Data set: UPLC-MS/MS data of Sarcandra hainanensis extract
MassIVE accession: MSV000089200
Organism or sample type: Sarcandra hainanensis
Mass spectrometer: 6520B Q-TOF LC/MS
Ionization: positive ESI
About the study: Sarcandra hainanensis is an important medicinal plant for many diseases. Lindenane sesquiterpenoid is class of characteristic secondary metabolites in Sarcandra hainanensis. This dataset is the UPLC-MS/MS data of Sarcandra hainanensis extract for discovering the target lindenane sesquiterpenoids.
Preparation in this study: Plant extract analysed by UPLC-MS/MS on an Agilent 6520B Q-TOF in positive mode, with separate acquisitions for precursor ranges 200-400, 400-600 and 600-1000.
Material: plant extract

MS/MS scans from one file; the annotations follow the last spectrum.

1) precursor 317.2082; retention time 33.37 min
55.0577:20 60.0420:7 65.0390:11[C5H5+] 67.0534:18[C5H7+] 69.0349:8 69.0720:11 77.0354:17 79.0562:26 81.0700:38[C6H9+] 91.0552:41[C7H7+] 93.0336:20[C6H5O+] 93.0700:100[C7H9+] 94.0337:7 94.0679:9 95.0851:29[C7H11+] 105.0683:51[C8H9+] 106.0718:8 107.0439:6 107.0836:35[C8H11+] 109.0641:7[C7H9O+] 116.0608:7 119.0860:37[C9H11+] 121.0996:10 128.0639:12 129.0695:17 131.0866:21 141.0633:9 142.0771:8 143.0820:11 145.0995:9 147.1005:11[C7H15O3+] 149.0947:36[C10H13O+] 150.0950:11 155.0836:6[C12H11+] 160.1015:8 230.1864:7
2) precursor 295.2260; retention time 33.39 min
53.0395:34[C4H5+] 55.0191:16[C3H3O+] 55.0547:71[C4H7+] 57.0346:5[C3H5O+] 57.0702:14[C4H9+] 67.0550:83[C5H7+] 69.0705:54[C5H9+] 71.0858:7[C5H11+] 77.0382:6[C6H5+] 79.0545:44[C6H7+] 81.0339:100[C5H5O+] 81.0694:72[C6H9+] 82.0371:5 82.0715:5 83.0487:28[C5H7O+] 83.0837:13[C6H11+] 91.0544:26[C7H7+] 93.0700:42[C7H9+] 95.0491:32[C6H7O+] 95.0837:30[C7H11+] 97.0647:5[C6H9O+] 97.1001:6[C7H13+] 105.0692:28[C8H9+] 107.0852:26[C8H11+] 109.0636:9[C7H9O+] 109.0998:14[C8H13+] 117.0700:6[C9H9+] 119.0841:14[C9H11+] 121.1002:9 129.0695:4 133.0997:13 145.0996:4 147.1133:4 151.1115:10[C10H15O+] 161.1320:4[C12H17+] 165.1265:12[C11H17O+]
3) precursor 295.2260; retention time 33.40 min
53.0391:100[C4H5+] 54.0421:4 55.0188:21[C3H3O+] 55.0547:100[C4H7+] 57.0351:6 57.0706:11[C4H9+] 65.0400:6 67.0548:100[C5H7+] 68.0590:4 69.0333:3 69.0699:43[C5H9+] 71.0852:5[C5H11+] 77.0387:23[C6H5+] 79.0550:64[C6H7+] 80.0587:3 81.0341:93[C5H5O+] 81.0693:80[C6H9+] 82.0392:3 82.0723:4 83.0497:22[C5H7O+] 83.0820:8 91.0542:43[C7H7+] 92.0595:3 93.0700:30[C7H9+] 94.0749:3 95.0490:34[C6H7O+] 95.0839:23[C7H11+] 97.0634:5[C6H9O+] 105.0692:27[C8H9+] 107.0846:10[C8H11+] 109.0633:6[C7H9O+] 109.0988:4 117.0680:7[C9H9+] 119.0840:10[C9H11+] 131.0861:5 133.1017:5
4) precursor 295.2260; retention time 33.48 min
55.0179:15[C3H3O+] 55.0548:48[C4H7+] 57.0696:25[C4H9+] 67.0544:100[C5H7+] 69.0704:76[C5H9+] 71.0854:21[C5H11+] 79.0536:51[C6H7+] 81.0341:74[C5H5O+] 81.0699:100[C6H9+] 83.0494:35[C5H7O+] 83.0845:22[C6H11+] 85.0996:14[C6H13+] 91.0539:37[C7H7+] 93.0696:67[C7H9+] 95.0488:69[C6H7O+] 95.0844:82[C7H11+] 97.1008:21[C7H13+] 99.0779:16 105.0691:32[C8H9+] 107.0853:64[C8H11+] 109.0650:18[C7H9O+] 109.1002:54[C8H13+] 119.0856:26[C9H11+] 121.1005:29 123.1159:26[C9H15+] 125.0964:23[C8H13O+] 131.0863:15 133.1006:43 135.0801:13[C9H11O+] 135.1128:19 147.1158:30[C11H15+] 149.1310:16[C11H17+] 151.1105:71[C10H15O+] 161.1309:23[C12H17+] 165.1264:28[C11H17O+] 277.2122:29[C18H29O2+ (H2O lost)]
5) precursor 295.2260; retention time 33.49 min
53.0391:32[C4H5+] 55.0185:19[C3H3O+] 55.0546:72[C4H7+] 57.0336:10[C3H5O+] 57.0705:18[C4H9+] 67.0549:100[C5H7+] 68.0572:6 69.0328:7[C4H5O+] 69.0703:63[C5H9+] 71.0506:8 71.0850:8[C5H11+] 77.0388:7[C6H5+] 79.0538:56[C6H7+] 81.0332:86[C5H5O+] 81.0688:79[C6H9+] 81.1085:11 83.0482:24[C5H7O+] 83.0849:15[C6H11+] 91.0538:40[C7H7+] 93.0699:57[C7H9+] 95.0484:45[C6H7O+] 95.0844:44[C7H11+] 97.0650:7[C6H9O+] 97.1001:8[C7H13+] 105.0698:32[C8H9+] 107.0857:29[C8H11+] 109.0650:14[C7H9O+] 109.0996:21[C8H13+] 119.0850:15[C9H11+] 121.1002:13 123.0783:5[C8H11O+] 133.0986:14 145.0997:5 147.1136:9 151.1109:11[C10H15O+] 165.1237:10
6) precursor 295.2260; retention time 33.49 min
53.0392:77[C4H5+] 55.0186:26[C3H3O+] 55.0546:100[C4H7+] 56.0581:3 57.0347:7[C3H5O+] 57.0704:16[C4H9+] 67.0548:94[C5H7+] 68.0566:5 69.0326:6[C4H5O+] 69.0704:41[C5H9+] 70.0759:3 71.0474:8[C4H7O+] 77.0383:22 79.0545:55[C6H7+] 80.0629:3 81.0341:76[C5H5O+] 81.0697:72[C6H9+] 82.0728:5 83.0495:18[C5H7O+] 83.0851:6[C6H11+] 91.0542:34[C7H7+] 93.0702:32[C7H9+] 95.0488:23[C6H7O+] 95.0839:31[C7H11+] 97.0643:7[C6H9O+] 105.0691:25[C8H9+] 105.1174:3 106.0709:3 107.0848:8[C8H11+] 109.0940:5 117.0679:4[C9H9+] 119.0865:5 123.0826:6 130.0728:3 145.0996:4 165.1238:3
7) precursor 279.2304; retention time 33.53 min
55.0545:10[C4H7+] 57.0689:4[C4H9+] 67.0548:95[C5H7+] 68.0570:7 69.0711:10 71.0495:4 79.0530:10[C6H7+] 81.0700:97[C6H9+] 82.0731:8 83.0856:10[C6H11+] 91.0561:4 93.0708:4[C7H9+] 95.0842:100[C7H11+] 96.0877:6 105.0712:4 107.0848:14[C8H11+] 109.1001:33[C8H13+] 119.0856:5[C9H11+] 121.1010:11 123.0791:4 123.1158:14[C9H15+] 131.0850:7 133.0993:7 135.0802:3 135.1145:11 137.1309:8[C10H17+] 145.0988:5 147.1174:5[C11H15+] 149.0941:4 149.1308:4 159.1155:4 161.1320:3 173.1285:5 176.0774:3 186.1290:4 279.2314:4[precursor]
8) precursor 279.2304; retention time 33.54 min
55.0544:17[C4H7+] 57.0711:2 67.0546:100[C5H7+] 68.0597:4 69.0692:11[C5H9+] 79.0541:12[C6H7+] 81.0703:77[C6H9+] 82.0730:7 83.0851:3 91.0544:6[C7H7+] 93.0696:12[C7H9+] 95.0860:41[C7H11+] 96.0894:4 105.0675:7 107.0827:8 109.0998:10[C8H13+] 117.0660:3 119.0827:3 121.1016:4 123.1131:2 131.0832:4 135.1129:2 186.1315:2
9) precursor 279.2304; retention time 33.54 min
53.0398:3 55.0553:19[C4H7+] 65.0387:3 67.0544:100[C5H7+] 68.0590:7 69.0711:8[C5H9+] 77.0388:3 79.0542:23[C6H7+] 80.0603:3 81.0703:54[C6H9+] 82.0728:5 91.0530:10[C7H7+] 93.0695:11[C7H9+] 95.0859:25[C7H11+] 105.0676:2 107.0835:5[C8H11+] 109.1016:3 119.0833:3 131.0832:2
10) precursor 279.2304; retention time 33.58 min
55.0553:10[C4H7+] 57.0708:3 67.0546:94[C5H7+] 68.0580:3 69.0701:12[C5H9+] 79.0551:8[C6H7+] 81.0701:100[C6H9+] 82.0729:7 83.0849:4[C6H11+] 85.0652:4 91.0543:3 93.0714:7 95.0854:86[C7H11+] 96.0893:6 97.0643:3 97.0973:3 105.0682:4[C8H9+] 107.0852:12[C8H11+] 109.1010:28[C8H13+] 119.0866:5 121.1000:10 123.0793:4 123.1159:17[C9H15+] 131.0855:6 133.1023:3 135.0809:3 135.1162:8[C10H15+] 137.1299:8 145.1026:5 149.0960:2 149.1309:4 159.1158:5 163.1092:2 163.1469:3 173.1326:5 187.1488:3
11) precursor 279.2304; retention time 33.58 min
55.0550:14[C4H7+] 57.0710:3 67.0549:100[C5H7+] 68.0568:5 69.0697:9[C5H9+] 71.0481:2 79.0542:13[C6H7+] 81.0700:76[C6H9+] 82.0727:5 83.0836:3 91.0526:4[C7H7+] 93.0690:9[C7H9+] 95.0859:43[C7H11+] 96.0881:3 105.0704:5[C8H9+] 107.0854:6[C8H11+] 109.1014:11[C8H13+] 119.0870:3 121.1000:4 131.0860:4 145.1024:3
12) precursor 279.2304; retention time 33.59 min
53.0395:3 55.0551:15[C4H7+] 57.0689:2 65.0387:6[C5H5+] 67.0546:100[C5H7+] 68.0590:5 69.0705:4[C5H9+] 77.0381:2 79.0540:24[C6H7+] 81.0698:53[C6H9+] 82.0735:3 91.0534:8[C7H7+] 93.0702:9[C7H9+] 95.0848:24[C7H11+] 105.0707:4 109.1001:3
13) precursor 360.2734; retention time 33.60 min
55.0180:8[C3H3O+] 55.0549:100[C4H7+] 56.0579:4 57.0347:9[C3H5O+] 57.0706:4 67.0541:20[C5H7+] 69.0339:4[C4H5O+] 69.0686:8[C5H9+] 71.0861:22[C5H11+] 79.0532:20[C6H7+] 81.0335:4[C5H5O+] 81.0696:23[C6H9+] 83.0501:6[C5H7O+] 83.0859:46[C6H11+] 84.0884:5 85.0267:6[C4H5O2+] 85.0616:4 91.0527:8[C7H7+] 93.0717:15 95.0488:7[C6H7O+] 95.0853:14[C7H11+] 96.0845:4 97.0973:5 99.0744:4 105.0680:6[C8H9+] 107.0828:11 109.0999:18[C8H13+] 111.0811:9[C7H11O+] 121.1007:8 133.0974:5 137.0906:4 139.1113:7[C9H15O+] 145.0998:4 151.1142:5 157.0983:6 293.2131:10
14) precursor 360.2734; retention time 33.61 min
55.0186:4[C3H3O+] 55.0547:100[C4H7+] 56.0591:11 57.0323:6[C3H5O+] 57.0711:7[C4H9+] 67.0549:23[C5H7+] 69.0704:7[C5H9+] 71.0475:6 71.0849:13[C5H11+] 79.0538:12[C6H7+] 81.0702:19[C6H9+] 83.0504:6 83.0839:21[C6H11+] 85.0635:3 91.0536:8[C7H7+] 93.0690:9[C7H9+] 95.0491:6[C6H7O+] 95.0836:17[C7H11+] 97.0649:5[C6H9O+] 105.0687:8[C8H9+] 106.0685:3 107.0474:4[C7H7O+] 107.0841:7[C8H11+] 109.0627:3[C7H9O+] 109.1001:9[C8H13+] 117.0681:5[C9H9+] 119.0834:8[C9H11+] 121.1023:4 131.0880:3 133.0983:3 137.0876:3 139.1067:3 145.0939:3 155.1044:3 165.0515:3 172.1068:3
15) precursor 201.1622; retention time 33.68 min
55.0547:42[C4H7+] 57.0664:7 65.0392:13[C5H5+] 67.0542:49[C5H7+] 67.0773:10 69.0709:11[C5H9+] 77.0392:21[C6H5+] 79.0530:47[C6H7+] 81.0707:30[C6H9+] 91.0524:86[C7H7+] 93.0690:25[C7H9+] 95.0866:24[C7H11+] 105.0688:100[C8H9+ (C7H12 lost)] 105.1176:12 107.0831:11 109.1005:17[C8H13+ (C7H8 lost)] 115.0537:20[C9H7+ (C6H14 lost)] 116.0592:8 117.0686:57[C9H9+ (C6H12 lost)] 118.0720:16 119.0814:42 128.0642:11 129.0697:40 131.0841:39 132.0883:10 133.0955:19 141.0621:15 142.0762:20 143.0805:27 144.0925:18 145.1010:33 157.0982:10 158.0936:17 159.1147:11[C12H15+ (C3H6 lost)] 170.1067:8 185.1151:17
16) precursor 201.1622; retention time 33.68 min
51.0225:7[C4H3+] 55.0548:42[C4H7+] 57.0693:17[C4H9+] 65.0400:15 67.0553:45[C5H7+] 77.0384:67[C6H5+] 79.0533:43[C6H7+] 81.0682:30[C6H9+] 91.0543:74[C7H7+] 91.1120:7 92.0616:7 93.0641:7 95.0874:8 103.0503:9 104.0660:8 105.0700:100[C8H9+ (C7H12 lost)] 105.1316:7 115.0529:14[C9H7+ (C6H14 lost)] 116.0594:9 117.0695:22[C9H9+ (C6H12 lost)] 119.0841:10[C9H11+ (C6H10 lost)] 127.0509:7 128.0607:45 129.0695:56 129.1228:6 130.0739:14 131.0820:16 132.0944:11 133.0961:13 142.0722:20 144.0832:7 145.0979:6 156.0853:6 157.0891:6 159.1131:7 184.1149:15
17) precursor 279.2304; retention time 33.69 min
55.0548:9[C4H7+] 57.0711:2 67.0546:100[C5H7+] 68.0587:5 69.0699:10[C5H9+] 79.0549:5[C6H7+] 81.0697:97[C6H9+] 82.0733:6 83.0852:6[C6H11+] 91.0552:2 93.0696:10[C7H9+] 95.0851:87[C7H11+] 96.0891:5 97.1003:2 107.0846:8[C8H11+] 109.1010:30[C8H13+] 110.1049:3 119.0840:3 121.1002:10 123.0791:2 123.1154:17[C9H15+] 131.0846:5 133.0992:4 135.1153:7[C10H15+] 137.1319:6[C10H17+] 145.0995:2 147.1167:4 149.1288:5 159.1158:4 163.1467:2 173.1306:5 279.2263:2
18) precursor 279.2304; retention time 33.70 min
55.0548:13[C4H7+] 65.0377:2 67.0549:100[C5H7+] 68.0572:6 69.0697:6[C5H9+] 79.0544:12[C6H7+] 81.0701:77[C6H9+] 82.0739:3 83.0844:3 91.0541:4 93.0701:9[C7H9+] 95.0854:52[C7H11+] 96.0881:3 105.0677:3 107.0848:5[C8H11+] 109.1007:10[C8H13+] 121.1009:3 123.1161:2 131.0843:2 145.0990:2

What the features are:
1 (317.2082): Likely formula C20H28O3 ([M+H]+, ion C20H29O3+). (p = 0.91).
Possible structures for C20H28O3 [M+H]+ (probability): C=CC1(C)CC2CCC3C(C)(C(=O)O)CCCC3(C)C2=CC1=O 0.26 | Cinerin i, CC=CCC1=C(C)C(OC(=O)C2C(C=C(C)C)C2(C)C)CC1=O 0.22 | CC(C=CC=C(C)C1C=C2C(C)(C)CCCC2(C)O1)=CC(=O)O 0.10 | CC(C)c1ccc2c(c1)C(O)CC1C(C)(C(=O)O)CCCC21C 0.06 | C=C1C(=O)C23CCC1CC2C1(C)CCCC(C)(C(=O)O)C1CC3 0.05 | other 0.31
2 (295.2260): Likely formula C18H30O3 ([M+H]+, ion C18H31O3+). (p = 0.98)
3 (295.2260): Likely formula C18H30O3 ([M+H]+, ion C18H31O3+).
4 (295.2260): Tentative composition C18H31O3+.
5 (295.2260): The ion is C18H31O3+. (p = 1.00)
6 (295.2260): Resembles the [M+H]+ spectrum of 10-Gingerol (CCCCCCCCCC(O)CC(=O)CCc1ccc(O)c(OC)c1, m/z 351.2530); the precursor differs by -C3H4O. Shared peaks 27, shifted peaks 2. Ion C18H31O3+, neutral C18H30O3. Treat the relationship as a lead only.
7 (279.2304): The ion is C18H31O2+. Class: Fatty Acyls.
8 (279.2304): The ion is C18H31O2+. Class: Fatty Acyls. (p = 1.00)
9 (279.2304): The ion is C18H31O2+. Class: Fatty Acyls. (p = 1.00)
10 (279.2304): The ion is C18H31O2+. Class: Fatty Acyls.
11 (279.2304): The ion is C18H31O2+. Class: Fatty Acyls.
12 (279.2304): The ion is C18H31O2+. Class: Fatty Acyls. (p = 1.00)
13 (360.2734): Likely formula C19H34O5 ([M+NH4]+, ion C19H38NO5+). (p = 0.76)
14 (360.2734): Level 3: related to the [M+NH4]+ ion of Radiclonic acid, CCC(C)CC(C)CC(CO)CC(C)C=C(C)C=C(CC(C)C(=O)O)C(=O)O, with -C4H6 (-54.0470 Da). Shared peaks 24, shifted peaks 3. Likely C19H34O5, observed as [M+NH4]+. The formula is firmer than the structure.
15 (201.1622): The ion is C15H21+. (p = 0.96)
16 (201.1622): The ion is C15H21+.
17 (279.2304): The ion is C18H31O2+. Class: Fatty Acyls. (p = 1.00)
18 (279.2304): Likely formula C18H30O2 ([M+H]+, ion C18H31O2+). Class: Fatty Acyls. (p = 0.70)
